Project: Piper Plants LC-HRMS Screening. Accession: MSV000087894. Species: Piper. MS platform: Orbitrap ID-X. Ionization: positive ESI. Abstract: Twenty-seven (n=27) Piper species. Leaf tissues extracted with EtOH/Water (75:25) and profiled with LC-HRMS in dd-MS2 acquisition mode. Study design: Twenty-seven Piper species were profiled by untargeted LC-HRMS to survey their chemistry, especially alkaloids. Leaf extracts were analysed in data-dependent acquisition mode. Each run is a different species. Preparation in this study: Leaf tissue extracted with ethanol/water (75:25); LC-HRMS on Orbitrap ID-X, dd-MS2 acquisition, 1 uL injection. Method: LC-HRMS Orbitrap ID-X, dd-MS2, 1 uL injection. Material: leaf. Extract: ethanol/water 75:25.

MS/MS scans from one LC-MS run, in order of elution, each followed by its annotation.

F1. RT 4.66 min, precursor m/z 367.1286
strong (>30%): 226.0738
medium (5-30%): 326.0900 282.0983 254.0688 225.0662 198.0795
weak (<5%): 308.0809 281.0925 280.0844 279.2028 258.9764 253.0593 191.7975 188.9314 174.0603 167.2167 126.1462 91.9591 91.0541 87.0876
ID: No confident match or formula.

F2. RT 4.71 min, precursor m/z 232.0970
strong (>30%): 178.0863 [C10H12NO2+ loss of C3H2O] 177.0784 [C10H11NO2+•]
medium (5-30%): 176.1069 [C11H14NO+ loss of C2O2] 161.0593 [C10H9O2+ loss of C3H5NO] 70.0649 [C4H8N+]
weak (<5%): 204.1011 176.0706 136.0394 135.0441 134.0600 131.0528 111.0049 107.0492 [C7H7O+] 86.0600 [C4H8NO+] 80.0612 71.0492
ID: Ion formula probably C13H14NO3+. Estimated probability 0.58.

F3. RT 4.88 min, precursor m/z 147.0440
strong (>30%): 91.0539 [C7H7+ loss of C2O2] 64.9270
medium (5-30%): 119.0489 [C8H7O+ loss of CO] 105.9539 79.0538 65.0383 [C5H5+ loss of C4H2O2]
weak (<5%): 147.0435 [precursor] 120.0810 119.0856 105.0701 95.0489 83.0682 77.9410 69.9336
ID: Ion formula C9H7O2+; adduct and structure open. Estimated probability 1.00.

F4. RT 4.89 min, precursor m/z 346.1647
strong (>30%): 148.0517 [C9H8O2+•] 147.0439 [C9H7O2+] 137.0596 [C8H9O2+]
medium (5-30%): 283.0958 [C17H15O4+ loss of C2H9NO] 138.0629 123.0438 [C7H7O2+] 119.0489 [C8H7O+]
weak (<5%): 261.7869 173.0600 [C11H9O2+] 164.0784 163.0750 161.0610 149.0595 [C9H9O2+] 134.0684 133.0643 [C9H9O+] 103.0541 91.0540 [C7H7+]
ID: Ion formula C19H24NO5+; adduct and structure open. Estimated probability 1.00.

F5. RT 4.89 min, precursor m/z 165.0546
strong (>30%): 119.0489 [C8H7O+ loss of CH2O2] 91.0540 [C7H7+ loss of C2H2O3] 55.0177 [C3H3O+]
medium (5-30%): 147.0440 [C9H7O2+ loss of H2O] 118.9627 81.0697 [C6H9+ loss of C3O3] 65.0385 [C5H5+]
weak (<5%): 141.9803 123.0442 [C7H7O2+ loss of C2H2O] 105.0699 95.0494 [C6H7O+ loss of C3H2O2] 84.9561 79.0538 [C6H7+ loss of C3H2O3] 67.0539
ID: Ion formula C9H9O3+; adduct and structure open. Estimated probability 1.00.

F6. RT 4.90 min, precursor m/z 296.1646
strong (>30%): 58.0649 [C3H8N+]
medium (5-30%): 251.1068 [C17H15O2+ loss of C2H7N] 219.0808 [C16H11O+ loss of C3H11NO] 191.0855 [C15H11+]
weak (<5%): 296.1653 [precursor] 236.0831 59.0489
ID: Likely formula C19H22NO2 ([M]+, ion C19H22NO2+). Likely class: Aporphines. Estimated probability 0.98.
Structure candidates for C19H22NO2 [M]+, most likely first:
- COc1ccc2c(c1O)-c1cccc3c1C(C2)[N+](C)(C)CC3 (14%)
- COc1cc2c3c(c1O)-c1ccccc1CC3[N+](C)(C)CC2 (in silico) (12%)
- Annonamine, COc1c(O)cc2c3c1-c1ccccc1CC3[N+](C)(C)CC2 (8%)
- other (66%)

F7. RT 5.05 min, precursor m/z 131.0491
strong (>30%): 103.0539 [C8H7+ loss of CO] 95.0489 71.9290
medium (5-30%): 107.9502 90.9474 89.9396 77.0383 [C6H5+ loss of C3H2O] 72.9369
weak (<5%): 131.0493 [precursor] 125.9604 105.0443 102.0462 53.0384 51.0228
ID: Ion formula C9H7O+; adduct and structure open. Estimated probability 1.00.

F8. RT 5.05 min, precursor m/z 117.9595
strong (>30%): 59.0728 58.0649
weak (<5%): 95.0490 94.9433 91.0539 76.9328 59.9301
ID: No confident match or formula.

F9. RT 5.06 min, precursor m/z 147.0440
strong (>30%): 91.0539 [C7H7+ loss of C2O2] 64.9270
medium (5-30%): 119.0489 [C8H7O+ loss of CO] 105.9539 79.0538 68.9969 [C3HO2+ loss of C6H6] 65.0384 [C5H5+ loss of C4H2O2]
weak (<5%): 147.0443 [precursor] 124.0147 123.9641 106.0651 101.0787 69.9337 59.0483
ID: Ion formula C9H7O2+; adduct and structure open. Estimated probability 1.00.

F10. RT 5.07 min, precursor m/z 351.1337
strong (>30%): 183.0917 [C12H11N2+] 144.0807 [C10H10N+] 123.0438 [C7H7O2+]
medium (5-30%): 278.1173 [C18H16NO2+ loss of C2H3NO2] 277.1102 276.1021 [C18H14NO2+ loss of C2H5NO2] 260.1069 [C18H14NO+ loss of C2H5NO3] 184.0995 [C12H12N2+•] 168.0806 [C12H10N+] 167.0729 162.0548 [C9H8NO2+] 157.0762 [C10H9N2+] 156.0806 [C11H10N+] 154.0650 [C11H8N+] 151.0627 [C8H9NO2+•] 147.0439 [C9H7O2+] 131.0485 [C9H7O+] 130.0652 [C9H8N+]
weak (<5%): 226.0043 205.9893 203.0815 200.0701 188.0693 187.0384 171.0911 169.0762 [C11H9N2+] 149.0596 [C9H9O2+] 146.0594 [C9H8NO+] 143.0726 135.0440 [C8H7O2+] 132.0809 130.0767 121.0287 118.0649
ID: Likely formula C20H18N2O4 ([M+H]+, ion C20H19N2O4+). Likely class: Harmala alkaloids. Estimated probability 0.87.

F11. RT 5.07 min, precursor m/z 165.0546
strong (>30%): 119.0490 [C8H7O+ loss of CH2O2] 91.0540 [C7H7+ loss of C2H2O3] 55.0177 [C3H3O+]
medium (5-30%): 147.0441 [C9H7O2+ loss of H2O] 118.9628 100.9522 67.0544 [C5H7+ loss of C4H2O3] 65.0384 [C5H5+]
weak (<5%): 123.0440 116.9661 95.0490 [C6H7O+ loss of C3H2O2] 94.0704 82.9421 79.0539 [C6H7+ loss of C3H2O3]
ID: Ion formula C9H9O3+; adduct and structure open. Likely class: Cinnamic acids and derivatives. Estimated probability 1.00.

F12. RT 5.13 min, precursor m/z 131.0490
strong (>30%): 103.0547 [C8H7+ loss of CO] 95.0495 71.9295
medium (5-30%): 107.9509 90.9481 89.9402 72.9374
weak (<5%): 131.0498 [precursor] 125.9615 116.9667 105.0453 102.0467 77.0388 [C6H5+ loss of C3H2O] 53.0388 51.0231
ID: Ion formula C9H7O+; adduct and structure open. Estimated probability 1.00.

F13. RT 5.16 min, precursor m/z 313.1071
strong (>30%): 123.0438 [C7H7O2+]
medium (5-30%): 231.0800 [C17H11O+ loss of CH6O4] 175.0756 [C11H11O2+] 173.0590 [C11H9O2+] 154.1225 147.0441 [C9H7O2+] 129.0700 [C10H9+] 103.0540 [C8H7+]
weak (<5%): 265.7428 249.0904 212.1460 161.0600 157.0641 [C11H9O+] 149.0594 [C9H9O2+] 137.0594 [C8H9O2+] 109.1007 83.9164
ID: Likely formula C18H16O5 ([M+H]+, ion C18H17O5+). Estimated probability 0.78.

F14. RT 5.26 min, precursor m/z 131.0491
strong (>30%): 103.0541 [C8H7+ loss of CO] 95.0490 71.9291
medium (5-30%): 107.9503 90.9475 89.9397 77.0384 [C6H5+ loss of C3H2O] 72.9370
weak (<5%): 131.0491 [precursor] 105.0445 102.0463 53.0385 51.0229
ID: Ion formula C9H7O+; adduct and structure open. Estimated probability 1.00.

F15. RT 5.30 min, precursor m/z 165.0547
strong (>30%): 137.0232 [C7H5O3+ loss of C2H4] 91.0540 [C7H7+ loss of C2H2O3] 55.0177 [C3H3O+]
medium (5-30%): 147.0434 [C9H7O2+ loss of H2O] 137.0347 135.0439 [C8H7O2+ loss of CH2O] 127.0386 [C6H7O3+ loss of C3H2] 119.0490 [C8H7O+ loss of CH2O2] 118.9627 116.9670 109.0281 [C6H5O2+ loss of C3H4O] 100.9526 95.0490 [C6H7O+ loss of C3H2O2] 81.0697 [C6H9+ loss of C3O3] 81.0333 [C5H5O+ loss of C4H4O2] 79.0533 [C6H7+ loss of C3H2O3] 65.0385 [C5H5+] 53.0384 [C4H5+]
weak (<5%): 107.0126 98.0035 67.0543 [C5H7+ loss of C4H2O3]
ID: Ion formula C9H9O3+; adduct and structure open. Estimated probability 1.00.

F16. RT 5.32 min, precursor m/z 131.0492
strong (>30%): 103.0540 [C8H7+ loss of CO] 95.0489 71.9291
medium (5-30%): 107.9502 90.9474 89.9396 77.0383 [C6H5+ loss of C3H2O] 72.9369
weak (<5%): 131.0492 [precursor] 105.0443 102.0462 53.0384 51.0229
ID: Ion formula C9H7O+; adduct and structure open. Estimated probability 1.00.

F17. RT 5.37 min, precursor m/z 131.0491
strong (>30%): 103.0540 [C8H7+ loss of CO] 95.0489 71.9291
medium (5-30%): 107.9503 89.9396 77.0383 [C6H5+ loss of C3H2O] 72.9369
weak (<5%): 131.0494 [precursor] 105.0445 102.0462 90.9474 53.0385 51.0229
ID: Ion formula C9H7O+; adduct and structure open. Estimated probability 1.00.

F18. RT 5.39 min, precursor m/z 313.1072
strong (>30%): 123.0438 [C7H7O2+]
medium (5-30%): 249.0913 [C17H13O2+ loss of CH2O2 + H2O] 190.0623 189.0539 [C11H9O3+] 175.0753 [C11H11O2+] 163.0385 [C9H7O3+] 161.0596 [C10H9O2+] 157.0644 [C11H9O+] 151.0389 [C8H7O3+] 149.0592 [C9H9O2+] 147.0439 [C9H7O2+] 145.0641 [C10H9O+] 135.0437 [C8H7O2+] 131.0487 [C9H7O+] 129.0695 [C10H9+] 119.0489 [C8H7O+] 111.0438 [C6H7O2+] 107.0488 [C7H7O+] 103.0538 [C8H7+]
weak (<5%): 242.0577 231.0814 203.0694 185.0607 173.0603 163.0754 [C10H11O2+] 154.1218 143.0493 [C10H7O+] 137.0591 [C8H9O2+] 137.0231 [C7H5O3+] 133.0655 133.0269 131.0384 120.0665 117.0695 105.0696 [C8H9+] 91.0539 [C7H7+]
ID: Ion formula C18H17O5+; adduct and structure open. Estimated probability 0.99.
